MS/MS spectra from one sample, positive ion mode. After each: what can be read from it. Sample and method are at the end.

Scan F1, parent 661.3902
215.139, 100.0 "C10H19N2O3+" / 70.065, 48.4 "C4H8N+" / 120.081, 45.4 "C8H10N+" / 233.165, 38.1 "C14H21N2O+" / 267.174, 30.6 "C19H23O+" / 261.159, 28.7 "C15H21N2O2+" / 302.170, 24.4 "C13H24N3O5+" / 86.096, 23.1 "C5H12N+" / 72.081, 21.4 "C4H10N+" / 185.092, 15.0 "C8H13N2O3+" / 157.097, 14.7 "C7H13N2O2+" / 187.108, 13.4 "C8H15N2O3+" / 216.142, 11.6 / 173.096, 9.6 "C12H13O+" / 268.177, 7.2 / 234.168, 6.7 / 447.260, 5.5 "C23H35N4O5+" / 262.162, 5.4
Identity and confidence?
Likely formula C33H52N6O8 ([M+H]+, ion C33H53N6O8+). Class: Polypeptides. RT = 171 s.
Chance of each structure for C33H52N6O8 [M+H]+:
- CC(C)CC(NC(=O)C(N)Cc1ccccc1)C(=O)NC(C(=O)NC(CO)C(=O)N1CCCC1C(=O)NC(C(=O)O)C(C)C)C(C)C (in silico) (14%)
- none of these (86%)

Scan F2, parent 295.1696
295.169, 100.0 "C20H23O2+ precursor" / 249.164, 75.9 "C19H21+ loss of CH2O2" / 251.180, 31.1 "C19H23+ loss of CO2" / 209.132, 22.6 "C16H17+ loss of C4H6O2" / 195.120, 16.8 / 250.168, 15.4 / 207.117, 14.9 "C16H15+ loss of C4H8O2" / 95.086, 13.4 "C7H11+" / 171.117, 13.0 "C13H15+" / 107.086, 11.7 "C8H11+" / 221.132, 11.4 "C17H17+ loss of C3H6O2" / 126.023, 11.0 / 145.103, 10.7 / 157.103, 10.6 / 131.087, 9.6 / 81.071, 9.0 "C6H9+" / 105.071, 8.9 "C8H9+" / 121.102, 8.6
Best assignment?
Ion formula C20H23O2+; adduct and structure open. RT = 175 s.
Chance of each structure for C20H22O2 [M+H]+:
- C=C(C)c1ccc2c(c1)CCC1C3=C(CCC21C)C(=O)OC3 (20%)
- none of these (80%)

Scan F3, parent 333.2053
333.205, 100.0 "C20H29O4+ precursor" / 269.189, 60.5 "C19H25O+ loss of CH2O2 + H2O" / 315.195, 58.9 "C20H27O3+ loss of H2O" / 287.200, 43.5 "C19H27O2+ loss of CH2O2" / 251.179, 35.8 / 211.148, 27.4 "C16H19+" / 241.195, 26.3 "C18H25+ loss of C2H4O4" / 109.101, 25.9 "C8H13+" / 95.085, 24.2 "C7H11+" / 107.085, 24.1 "C8H11+" / 121.103, 23.6 / 147.117, 23.4 "C11H15+" / 91.054, 23.2 "C7H7+" / 145.101, 20.3 "C11H13+" / 316.198, 19.4 / 270.192, 18.9 / 81.070, 18.5 "C6H9+" / 133.101, 18.3 "C10H13+"
Identity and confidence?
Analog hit: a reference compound | CC1(C(=O)O)CCCC2(C)C1CCC13CC(CCC21)C1(CO)OC31 | [M+H-H2O]+ | delta +15.9949 | +O. 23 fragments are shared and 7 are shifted. Ion formula C20H29O4+. Treat the relationship as a lead only. RT = 177 s

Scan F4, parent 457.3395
86.096, 100.0 "C5H12N+" / 185.165, 43.9 "C10H21N2O+" / 213.160, 36.5 "C11H21N2O2+" / 245.186, 35.3 "C12H25N2O3+" / 72.081, 24.7 "C4H10N+" / 199.181, 10.3 "C11H23N2O+" / 227.175, 6.2 "C12H23N2O2+" / 326.243, 6.1 "C17H32N3O3+" / 214.163, 5.8 / 186.168, 5.7 / 87.100, 5.6 / 246.189, 5.4 / 70.065, 4.4 "C4H8N+" / 132.102, 3.7 / 231.174, 2.7 / 103.040, 2.6 / 126.023, 2.4 / 180.104, 2.2
What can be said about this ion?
Likely formula C23H44N4O5 ([M+H]+, ion C23H45N4O5+). RT = 178 s

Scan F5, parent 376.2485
208.133, 100.0 "C12H18NO2+" / 376.248, 91.1 "C22H34NO4+ precursor" / 330.242, 33.8 "C21H32NO2+ loss of CH2O2" / 209.136, 15.8 / 331.246, 10.8 / 115.075, 6.7 "C6H11O2+" / 138.091, 6.6 "C8H12NO+" / 358.238, 5.9 "C22H32NO3+ loss of H2O" / 180.138, 5.7 "C11H18NO+" / 135.117, 4.6 "C10H15+" / 86.096, 3.0 / 196.133, 2.9 / 222.149, 2.8 / 122.060, 2.7 / 109.101, 2.5 / 93.070, 2.1 / 107.086, 2.0
Best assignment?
Likely formula C22H33NO4 ([M+H]+, ion C22H34NO4+). RT = 183 s.
Chance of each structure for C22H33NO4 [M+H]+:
- CC1(C(=O)O)CCCC2(C)C1CCC1(C)C3=C(CCC12)CN(CCO)C3=O (in silico) (12%)
- CC1(C(=O)O)CCCC2(C)C1CCC1(C)C3=C(CCC12)C(=O)N(CCO)C3 (in silico) (3%)
- none of these (85%)

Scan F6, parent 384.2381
165.091, 100.0 "C10H13O2+" / 285.184, 37.6 "C19H25O2+ loss of CH9NO4" / 333.205, 33.6 / 303.194, 28.3 "C19H27O3+ loss of CH7NO3" / 331.195, 27.0 / 70.065, 20.8 / 126.022, 20.3 / 86.097, 19.4 / 267.174, 18.5 "C19H23O+" / 107.085, 16.7 "C8H11+" / 291.158, 16.2 "C17H23O4+ loss of C3H11NO2" / 315.196, 14.4 / 269.189, 14.3 "C19H25O+" / 257.189, 14.1 "C18H25O+" / 119.086, 14.0 "C9H11+" / 316.191, 13.6 "C19H26NO3+ loss of CH8O3" / 259.132, 13.3 / 133.102, 13.2 "C10H13+"
Which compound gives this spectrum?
Ion formula C20H34NO6+; adduct and structure open. RT = 184 s

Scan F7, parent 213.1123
121.101, 100.0 "C9H13+ loss of C2H4O4" / 167.109, 50.4 / 149.096, 40.1 "C10H13O+ loss of CH2O2 + H2O" / 195.102, 36.8 "C11H15O3+ loss of H2O" / 131.086, 34.0 "C10H11+ loss of CH6O4" / 119.051, 31.9 / 87.044, 26.0 "C4H7O2+" / 107.086, 21.5 "C8H11+" / 93.070, 20.7 "C7H9+" / 88.076, 17.0 / 67.055, 16.1 "C5H7+" / 202.078, 15.9 / 79.054, 14.7 "C6H7+" / 137.060, 14.0 "C8H9O2+ loss of C3H8O2" / 85.029, 13.3 "C4H5O2+" / 119.086, 13.2 "C9H11+ loss of C2H6O4" / 91.054, 13.0 "C7H7+" / 213.115, 11.7
What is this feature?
Ion formula C11H17O4+; adduct and structure open. RT = 186 s

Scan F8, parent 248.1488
167.107, 100.0 "C10H15O2+ loss of CH7NO3" / 121.101, 81.3 "C9H13+" / 124.087, 66.0 / 149.096, 37.3 "C10H13O+ loss of CH9NO4" / 195.102, 28.1 "C11H15O3+ loss of 2 H2O + NH3" / 131.086, 25.3 "C10H11+" / 185.120, 24.2 / 107.087, 17.7 "C8H11+" / 93.071, 12.0 "C7H9+" / 168.112, 11.9 / 213.115, 11.1 / 220.136, 11.1 / 125.092, 10.7 / 87.045, 10.7 "C4H7O2+" / 203.146, 10.4 / 139.113, 6.1 / 123.081, 5.7 "C8H11O+" / 81.070, 5.4 "C6H9+"
Identity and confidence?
Likely formula C11H18O5 ([M+NH4]+, ion C11H22NO5+). RT = 186 s

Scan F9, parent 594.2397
126.022, 100.0 "C2H8NO3S+" / 478.262, 69.6 "C22H40NO10+" / 335.236, 50.2 "C24H31O+" / 353.247, 43.8 "C24H33O2+" / 208.064, 28.1 "C7H14NO4S+" / 479.265, 25.4 / 243.174, 19.0 "C17H23O+" / 460.251, 17.0 "C22H38NO9+" / 229.158, 16.8 "C16H21O+" / 336.239, 14.2 / 225.164, 13.2 "C17H21+" / 354.250, 13.0 / 317.225, 11.2 "C24H29+" / 211.148, 11.1 "C16H19+" / 133.101, 10.5 "C10H13+" / 227.143, 9.2 "C16H19O+" / 119.086, 8.6 "C9H11+" / 199.148, 7.8 "C15H19+"
Annotation?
Likely formula C26H43NO10S2 ([M+H]+, ion C26H44NO10S2+). Class: Steroids and steroid derivatives. RT = 187 s.
Chance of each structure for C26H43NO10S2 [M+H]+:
- CC(CCC(=O)NCCS(=O)(=O)O)C1CCC2C3C(OS(=O)(=O)O)CC4CC(=O)CCC4(C)C3CC(O)C12C (in silico) (8%)
- CC(CCC(=O)NCCS(=O)(=O)O)C1CCC2C3C(O)C=C4CC(OS(=O)(=O)O)CCC4(C)C3CC(O)C12C (7%)
- CC(CCC(=O)NCCS(=O)(=O)O)C1CCC2C3C(O)CC4CC(=O)CCC4(C)C3CC(OS(=O)(=O)O)C12C (in silico) (6%)
- none of these (79%)

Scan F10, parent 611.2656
478.262, 100.0 "C22H40NO10+" / 126.022, 60.3 "C2H8NO3S+" / 335.236, 57.2 / 479.265, 34.9 / 353.247, 30.1 / 460.251, 29.4 "C22H38NO9+" / 208.064, 23.5 "C7H14NO4S+" / 514.283, 18.8 "C26H44NO7S+ loss of H3NO3S" / 336.239, 15.0 / 317.225, 13.3 / 496.272, 13.2 / 243.174, 10.8 "C17H23O+" / 229.158, 10.5 "C16H21O+" / 480.266, 9.8 / 227.143, 9.4 "C16H19O+" / 461.255, 9.3 / 354.250, 8.6 / 253.158, 8.3
Identity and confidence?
Likely formula C26H43NO10S2 ([M+NH4]+, ion C26H47N2O10S2+). Class: Steroids and steroid derivatives. RT = 188 s.
Chance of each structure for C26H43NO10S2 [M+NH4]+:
- Taurocholenate sulfate, CC(C=CC(=O)NCCS(=O)(=O)O)C1CCC2C3C(O)CC4CC(OS(=O)(=O)O)CCC4(C)C3CC(O)C12C (10%)
- CC(CCC(=O)NCCS(=O)(=O)O)C1CCC2C3C(OS(=O)(=O)O)CC4CC(=O)CCC4(C)C3CC(O)C12C (in silico) (7%)
- CC(CCC(=O)NCCS(=O)(=O)O)C1CCC2C3C(O)CC4CC(=O)CCC4(C)C3CC(OS(=O)(=O)O)C12C (in silico) (4%)
- none of these (79%)

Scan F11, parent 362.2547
175.112, 100.0 "C12H15O+" / 345.206, 62.9 / 193.123, 39.3 "C12H17O2+" / 147.117, 32.7 "C11H15+" / 291.195, 19.0 "C18H27O3+ loss of H9NO3" / 151.075, 17.6 "C9H11O2+" / 105.070, 16.3 "C8H9+" / 126.022, 15.8 / 346.206, 15.1 / 81.070, 14.9 "C6H9+" / 299.168, 14.2 / 95.085, 13.8 "C7H11+" / 93.070, 12.5 "C7H9+" / 109.101, 10.9 "C8H13+" / 91.054, 10.5 "C7H7+" / 107.085, 10.4 "C8H11+" / 119.085, 10.1 "C9H11+" / 317.175, 8.9
Which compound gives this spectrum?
Likely formula C18H32O6 ([M+NH4]+, ion C18H36NO6+). RT = 189 s

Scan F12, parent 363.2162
175.112, 100.0 "C12H15O+" / 345.206, 63.9 "C21H29O4+ loss of H2O" / 193.123, 28.4 "C12H17O2+" / 363.217, 28.1 "C21H31O5+ precursor" / 147.117, 27.7 "C11H15+" / 346.208, 22.9 / 329.173, 18.6 "C20H25O4+ loss of CH6O" / 283.169, 18.6 "C19H23O2+ loss of C2H8O3" / 105.070, 18.3 "C8H9+" / 301.179, 16.8 "C19H25O3+ loss of C2H6O2" / 126.022, 16.7 / 151.076, 14.6 "C9H11O2+" / 176.116, 14.1 / 95.086, 14.0 "C7H11+" / 81.070, 13.9 "C6H9+" / 347.191, 13.1 / 107.085, 11.2 "C8H11+" / 91.054, 11.2 "C7H7+"
Annotation?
Ion formula C21H31O5+; adduct and structure open. RT = 190 s

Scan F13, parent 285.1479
107.049, 100.0 "C7H7O+" / 133.065, 36.5 "C9H9O+" / 147.081, 23.2 "C10H11O+" / 159.080, 18.4 "C11H11O+" / 121.065, 9.9 "C8H9O+" / 108.053, 9.2 / 267.142, 7.9 / 241.195, 7.7 / 239.179, 6.5 / 135.081, 5.5 "C9H11O+" / 173.096, 5.0 "C12H13O+" / 95.086, 3.7 / 134.068, 3.6 / 171.080, 3.4 / 148.084, 2.9 / 109.102, 2.7 / 185.133, 2.7 / 131.086, 2.6
Which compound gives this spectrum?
Ion formula C18H21O3+; adduct and structure open. RT = 195 s

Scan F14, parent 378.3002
378.300, 100.0 "C23H40NO3+ precursor" / 91.054, 42.5 "C7H7+" / 126.022, 27.2 / 286.237, 16.7 "C16H32NO3+ loss of C7H8" / 254.211, 14.2 "C15H28NO2+" / 58.066, 13.7 "C3H8N+" / 109.101, 10.0 "C8H13+" / 345.169, 9.3 / 95.086, 9.0 "C7H11+" / 107.085, 7.1 "C8H11+" / 81.070, 6.7 "C6H9+" / 69.071, 6.1 "C5H9+" / 278.142, 6.0 / 135.119, 5.7 / 270.247, 5.7 / 235.151, 5.6 / 299.169, 5.3 / 281.158, 5.0
What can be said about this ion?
Ion formula C23H40NO3+; adduct and structure open. RT = 204 s

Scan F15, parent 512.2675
126.022, 100.0 "C2H8NO3S+" / 208.064, 16.6 "C7H14NO4S+" / 478.262, 12.9 / 351.231, 11.2 "C24H31O2+" / 353.247, 11.2 "C24H33O2+" / 323.236, 9.9 / 105.070, 9.7 "C8H9+" / 369.242, 9.7 "C24H33O3+" / 476.247, 9.4 "C26H38NO5S+ loss of 2 H2O" / 448.252, 8.6 / 333.220, 8.4 "C24H29O+" / 147.117, 7.9 "C11H15+" / 494.255, 7.6 "C26H40NO6S+ loss of H2O" / 133.101, 7.6 "C10H13+" / 145.101, 7.4 "C11H13+" / 175.112, 6.9 "C12H15O+" / 159.117, 6.8 "C12H15+" / 157.101, 6.8 "C12H13+"
Identity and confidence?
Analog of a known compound (CC(CCC(=O)NCCS(=O)(=O)O)C1CCC2C3C=CC4CC(=O)CCC4(C)C3CC(O)C12C); mass difference +15.9949, +O. (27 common, 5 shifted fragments) Formula C26H41NO7S, [M+H]+. The link is tentative. RT = 205 s

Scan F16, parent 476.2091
122.027, 100.0 "C3H8NO2S+" / 267.174, 72.3 "C19H23O+" / 164.037, 70.3 "C5H10NO3S+" / 249.163, 32.0 "C19H21+" / 126.022, 31.3 "C2H8NO3S+" / 268.176, 17.7 / 335.237, 16.1 "C24H31O+" / 107.086, 14.1 "C8H11+" / 211.112, 13.8 "C15H15O+" / 146.027, 9.4 "C5H8NO2S+" / 353.253, 8.8 / 81.071, 8.7 "C6H9+" / 133.103, 8.7 / 161.098, 8.5 / 209.135, 8.1 "C13H21S+" / 313.184, 8.1 "C17H29O3S+" / 208.067, 8.0 / 250.171, 7.9
What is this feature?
Ion formula C25H34NO6S+; adduct and structure open. RT = 206 s

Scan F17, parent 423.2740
351.232, 100.0 "C24H31O2+ loss of H8O4" / 369.242, 99.5 "C24H33O3+ loss of 3 H2O" / 405.264, 42.6 "C24H37O5+ loss of H2O" / 387.254, 39.7 "C24H35O4+ loss of 2 H2O" / 211.148, 37.3 "C16H19+" / 370.245, 33.8 / 333.221, 33.5 "C24H29O+ loss of H10O5" / 352.235, 32.6 / 353.247, 30.7 / 323.237, 25.1 "C23H31O+" / 95.085, 24.7 "C7H11+" / 371.258, 22.4 / 305.226, 19.7 / 229.158, 18.7 "C16H21O+" / 243.137, 18.1 / 145.101, 17.9 "C11H13+" / 225.164, 17.3 "C17H21+" / 93.070, 15.3 "C7H9+"
Which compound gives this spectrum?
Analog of 3-alpha-7-beta-12-keto (CC(CCC(=O)O)C1CCC2C3C(O)CC4CC(O)CCC4(C)C3CC(=O)C12C); mass difference +15.9949, +O. (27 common, 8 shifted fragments) So [M+H]+ of C24H38O6. Treat the relationship as a lead only. RT = 210 s

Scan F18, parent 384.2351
285.185, 100.0 "C19H25O2+ loss of CH9NO4" / 303.194, 89.2 "C19H27O3+ loss of CH7NO3" / 349.208, 76.2 / 126.022, 76.1 / 161.096, 73.7 "C11H13O+" / 167.107, 72.2 "C10H15O2+" / 203.107, 63.4 "C13H15O2+" / 107.085, 56.1 "C8H11+" / 81.070, 53.1 "C6H9+" / 95.085, 51.8 "C7H11+" / 165.091, 46.9 "C10H13O2+" / 121.102, 45.3 "C9H13+" / 233.153, 43.9 "C15H21O2+" / 331.196, 42.6 / 159.116, 41.0 "C12H15+" / 149.098, 35.9 / 287.204, 35.6 / 173.135, 35.5
Which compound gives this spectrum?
Ion formula C20H34NO6+; adduct and structure open. RT = 214 s

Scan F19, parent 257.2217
240.195, 100.0 "C14H26NO2+ loss of NH3" / 241.199, 19.4 / 194.191, 19.1 "C13H24N+ loss of CH5NO2" / 95.085, 9.4 "C7H11+" / 121.101, 7.1 "C9H13+" / 177.164, 6.8 "C13H21+ loss of CH8N2O2" / 81.070, 6.2 "C6H9+" / 109.101, 4.4 "C8H13+" / 97.101, 4.3 "C7H13+" / 83.086, 3.9 / 195.197, 3.8 / 107.085, 3.7 / 212.201, 3.6 / 222.185, 3.5 / 138.128, 3.4 / 195.177, 3.1 / 135.117, 3.0 / 69.070, 2.8
What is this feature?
Likely formula C14H28N2O2 ([M+H]+, ion C14H29N2O2+). Class: Fatty Acyls. RT = 217 s.
Chance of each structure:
- tetradecanediamide, NC(=O)CCCCCCCCCCCCC(N)=O as [M+H]+ (44%)
- 13-cyanotridecanoic acid, N#CCCCCCCCCCCCCC(=O)O as [M+NH4]+ (7%)
- none of these (49%)

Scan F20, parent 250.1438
204.138, 100.0 "C13H18NO+ loss of CH2O2" / 232.133, 34.1 "C14H18NO2+ loss of H2O" / 182.050, 17.8 / 205.142, 16.7 / 233.136, 8.2 / 176.107, 6.2 "C11H14NO+ loss of C3H6O2" / 86.097, 4.5 "C5H12N+" / 189.117, 3.2 / 69.071, 3.1 / 194.052, 2.2 / 134.062, 2.2 / 162.093, 2.1
Which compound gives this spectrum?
Ion formula C14H20NO3+; adduct and structure open. RT = 220 s

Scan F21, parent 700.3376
180.102, 100.0 "C10H14NO2+" / 410.174, 61.9 "C19H28N3O5S+" / 285.159, 39.9 / 287.105, 36.5 / 243.149, 36.4 "C15H19N2O+" / 303.169, 34.3 "C17H23N2O3+" / 124.076, 14.1 "C7H10NO+" / 411.177, 13.3 / 273.090, 11.6 / 285.090, 11.3 / 134.097, 10.6 "C9H12N+" / 181.105, 9.7 / 575.252, 8.8 "C28H39N4O7S+" / 304.173, 7.4 / 205.134, 7.2 "C12H17N2O+" / 286.162, 7.1 / 330.217, 5.8 "C19H28N3O2+" / 244.152, 5.4
Annotation?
Likely formula C35H49N5O8S ([M+H]+, ion C35H50N5O8S+). Class: Tetrapyrroles and derivatives. RT = 222 s.
Chance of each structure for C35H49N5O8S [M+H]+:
- CCC1=C(C)C(Cc2[nH]c(Cc3[nH]c(CC4NC(=O)C(C)=C4CC)c(C)c3CCC(=O)O)c(CCC(=O)NCCS(=O)(=O)O)c2C)NC1=O (in silico) (6%)
- CCC1=C(C)C(Cc2[nH]c(Cc3[nH]c(CC4NC(=O)C(C)=C4CC)c(C)c3CCC(=O)NCCS(=O)(=O)O)c(CCC(=O)O)c2C)NC1=O (in silico) (5%)
- none of these (89%)

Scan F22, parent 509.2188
411.250, 100.0 "C24H36NaO4+ loss of H2O4S" / 429.261, 52.8 "C24H38NaO5+ loss of SO3" / 412.254, 31.9 / 430.265, 16.4 / 102.091, 11.3 / 413.264, 9.8 "C24H38NaO4+ loss of O4S" / 126.022, 6.8 / 109.101, 3.2 / 121.101, 2.7 / 147.117, 2.5 / 133.100, 2.4 / 95.084, 2.3 / 431.269, 2.2 / 355.260, 2.2 / 81.069, 2.2 / 107.085, 2.1 / 145.100, 2.1
Which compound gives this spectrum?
Likely formula C24H38O8S ([M+Na]+, ion C24H38NaO8S+). Class: Steroids and steroid derivatives. RT = 224 s.
Chance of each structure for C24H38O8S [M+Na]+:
- CC(CCC(=O)O)C1CCC2C3C(O)CC4CC(OS(=O)(=O)O)CCC4(C)C3CC(=O)C12C (in silico) (13%)
- CC(CCC(=O)O)C1CCC2C3C(OS(=O)(=O)O)CC4CC(=O)CCC4(C)C3CC(O)C12C (13%)
- CC(CCC(=O)O)C1CCC2C3C(=O)CC4CC(O)CCC4(C)C3CC(OS(=O)(=O)O)C12C (in silico) (3%)
- none of these (71%)

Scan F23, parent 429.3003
429.304, 100.0 "C27H41O4+ precursor" / 411.289, 91.6 "C27H39O3+ loss of H2O" / 95.085, 79.6 "C7H11+" / 133.101, 53.7 "C10H13+" / 159.117, 52.8 "C12H15+" / 147.117, 49.4 "C11H15+" / 123.080, 48.7 "C8H11O+" / 393.279, 46.8 "C27H37O2+ loss of 2 H2O" / 229.159, 44.8 "C16H21O+" / 161.132, 41.5 "C12H17+" / 107.086, 41.4 "C8H11+" / 145.101, 38.6 "C11H13+" / 81.070, 38.4 / 121.101, 38.3 "C9H13+" / 119.086, 36.4 "C9H11+" / 319.226, 33.2 "C20H31O3+" / 173.133, 31.6 "C13H17+" / 109.101, 31.3 "C8H13+"
What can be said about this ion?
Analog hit: 3-Dehydrocholic acid | CC(CCC(=O)O)C1CCC2C3C(O)CC4CC(=O)CCC4(C)C3CC(O)C12C | [M+H-2H2O]+ | delta +58.0419 | +C3H6O. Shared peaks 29, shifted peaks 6. Ion formula C27H41O4+. The formula is firmer than the structure. RT = 225 s

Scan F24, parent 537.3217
85.028, 100.0 "C4H5O2+" / 537.320, 91.5 "C25H49N2O8S+ precursor" / 126.022, 78.7 "C2H8NO3S+" / 412.305, 51.3 "C23H42NO5+" / 60.081, 27.5 "C3H10N+" / 287.221, 23.7 "C16H31O4+" / 144.102, 20.0 "C7H14NO2+" / 95.085, 17.0 "C7H11+" / 413.309, 13.7 / 81.070, 13.4 "C6H9+" / 109.101, 12.9 "C8H13+" / 411.322, 10.9 "C23H43N2O4+" / 358.211, 9.9 / 121.101, 9.1 "C9H13+" / 376.217, 8.9 "C18H34NO5S+" / 149.133, 8.9 "C11H17+" / 135.117, 8.7 "C10H15+" / 123.117, 8.6 "C9H15+"
Best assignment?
Likely formula C25H48N2O8S ([M+H]+, ion C25H49N2O8S+). Class: Fatty Acyls. RT = 227 s.
Chance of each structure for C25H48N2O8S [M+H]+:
- C[N+](C)(C)CC(CC(=O)[O-])OC(=O)CCCCCCCCCCCCCCC(=O)NCCS(=O)(=O)O (in silico) (21%)
- none of these (79%)

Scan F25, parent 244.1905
226.180, 100.0 "C13H24NO2+ loss of H2O" / 180.175, 26.6 "C12H22N+ loss of CH2O2 + H2O" / 227.183, 19.7 / 163.148, 14.2 "C12H19+ loss of CH7NO3" / 81.070, 9.5 "C6H9+" / 83.086, 9.0 "C6H11+" / 95.086, 7.8 "C7H11+" / 107.086, 7.5 "C8H11+" / 121.101, 6.6 "C9H13+" / 181.161, 6.4 / 208.170, 5.7 "C13H22NO+ loss of 2 H2O" / 97.101, 5.0 "C7H13+" / 226.159, 4.8 / 224.124, 4.5 / 198.185, 4.4 "C12H24NO+ loss of CH2O2" / 181.180, 4.0 / 67.055, 3.9 / 173.135, 3.8
What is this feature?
Likely formula C13H25NO3 ([M+H]+, ion C13H26NO3+). Class: Fatty Acyls. RT = 228 s.
Chance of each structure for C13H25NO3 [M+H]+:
- 13-amino-13-oxotridecanoic acid, NC(=O)CCCCCCCCCCCC(=O)O (in silico) (21%)
- none of these (79%)

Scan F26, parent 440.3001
369.242, 100.0 "C24H33O3+ loss of H9NO3" / 387.253, 64.5 "C24H35O4+ loss of 2 H2O + NH3" / 351.232, 53.5 "C24H31O2+ loss of H11NO4" / 370.246, 31.3 / 388.256, 24.0 / 371.257, 17.5 / 352.235, 14.5 / 243.137, 12.7 / 353.247, 11.8 / 333.220, 11.6 / 405.264, 9.1 "C24H37O5+ loss of H2O + NH3" / 215.179, 8.7 "C16H23+" / 159.117, 8.7 "C12H15+" / 95.085, 8.6 "C7H11+" / 81.070, 8.3 "C6H9+" / 145.101, 8.2 "C11H13+" / 389.264, 8.2 / 341.249, 7.6 "C23H33O2+ loss of CH9NO4"
What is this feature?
Likely formula C24H38O6 ([M+NH4]+, ion C24H42NO6+). Class: Steroids and steroid derivatives. RT = 228 s.
Chance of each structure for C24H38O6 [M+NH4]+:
- CC(CCC(=O)O)C1CCC2C3C(=O)C(O)C4CC(O)CCC4(C)C3CC(O)C12C (8%)
- CC(CCC(=O)O)C1CCC2C3C(O)CC4CC(O)CCC4(C)C3C(O)C(=O)C12C (5%)
- none of these (87%)

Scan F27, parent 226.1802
226.180, 100.0 "C13H24NO2+ precursor" / 180.175, 70.0 "C12H22N+ loss of CH2O2" / 163.148, 35.8 "C12H19+ loss of CH5NO2" / 81.070, 28.8 "C6H9+" / 83.086, 28.4 "C6H11+" / 95.085, 22.4 "C7H11+" / 121.101, 22.1 "C9H13+" / 107.086, 19.9 "C8H11+" / 97.101, 17.9 "C7H13+" / 69.070, 16.5 "C5H9+" / 93.070, 14.3 "C7H9+" / 181.161, 12.4 / 181.180, 10.3 / 55.055, 9.7 "C4H7+" / 57.071, 9.4 "C4H9+" / 71.086, 9.1 "C5H11+" / 67.055, 8.8 "C5H7+" / 198.188, 8.6
Best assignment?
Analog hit: FA 13:1;O2 | [M+H-H2O]+ | delta -0.9840 | +HN -O. 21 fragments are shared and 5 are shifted. That gives C13H24NO2+. Suggests O replaced by NH (such as acid to amide). The link is tentative. Co-elutes with F25, which gives this ion as a fragment: possibly formed in the source. RT = 229 s

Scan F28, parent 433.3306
415.321, 100.0 "C27H43O3+ loss of H2O" / 165.091, 51.0 "C10H13O2+" / 416.325, 37.3 / 109.101, 36.4 "C8H13+" / 81.070, 36.2 "C6H9+" / 397.312, 35.4 "C27H41O2+ loss of 2 H2O" / 271.205, 30.9 "C19H27O+" / 159.117, 28.3 "C12H15+" / 145.101, 26.7 "C11H13+" / 99.081, 26.2 "C6H11O+" / 253.195, 23.7 / 95.085, 22.4 "C7H11+" / 107.085, 22.2 "C8H11+" / 133.062, 22.1 / 417.334, 20.4 / 433.330, 18.0 "C27H45O4+ precursor" / 121.101, 16.9 "C9H13+" / 147.117, 16.7 "C11H15+"
Best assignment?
Ion formula C27H45O4+; adduct and structure open. RT = 230 s.
Chance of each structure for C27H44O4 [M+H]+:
- Calcitetrol, C=C1C(=CC=C2CCCC3(C)C2CCC3C(C)CCC(O)C(C)(C)O)CC(O)CC1O (12%)
- none of these (88%)

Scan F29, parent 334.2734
334.273, 100.0 "C21H36NO2+ precursor" / 91.054, 50.1 "C7H7+" / 242.211, 24.3 "C14H28NO2+ loss of C7H8" / 58.066, 15.0 "C3H8N+" / 243.214, 4.8 / 92.057, 4.3 / 271.205, 3.8 "C19H27O+ loss of C2H9NO" / 121.101, 3.2 "C9H13+" / 95.085, 3.2 "C7H11+" / 289.215, 3.0 "C19H29O2+ loss of C2H7N" / 81.070, 2.9 "C6H9+" / 107.085, 2.8 "C8H11+" / 147.117, 2.2 "C11H15+" / 109.101, 2.2 "C8H13+" / 317.211, 2.1 / 133.101, 2.1 "C10H13+" / 145.101, 2.0 "C11H13+" / 253.195, 2.0
What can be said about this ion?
Likely formula C21H36NO2 ([M]+, ion C21H36NO2+). Class: Benzene and substituted derivatives. RT = 233 s.
Chance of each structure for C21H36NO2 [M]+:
- C[N+](C)(CCCCCCCCCCCC(=O)O)Cc1ccccc1 (in silico) (22%)
- none of these (78%)

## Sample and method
Organism or sample type: Mus musculus
Instrument: Q-Exactive
Study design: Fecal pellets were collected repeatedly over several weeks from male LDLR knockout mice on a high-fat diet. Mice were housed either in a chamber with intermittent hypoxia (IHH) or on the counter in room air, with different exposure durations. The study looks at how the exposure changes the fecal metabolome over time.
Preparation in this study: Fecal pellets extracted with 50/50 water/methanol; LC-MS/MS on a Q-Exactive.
Latitude and longitude as deposited: 32.84 N, 117.26 W
Genotype: LDLR knockout
Treatment: intermittent hypoxia (IHH)
Cage: 2
Time: collection 9
Medium: high-fat diet
Extract: 50/50 water/methanol
Setting: In chamber
Material: feces
Dose: 8 weeks
Title: Mouse Fecal Metabolites
Tags: Mouse, Fecal, Feces
MassIVE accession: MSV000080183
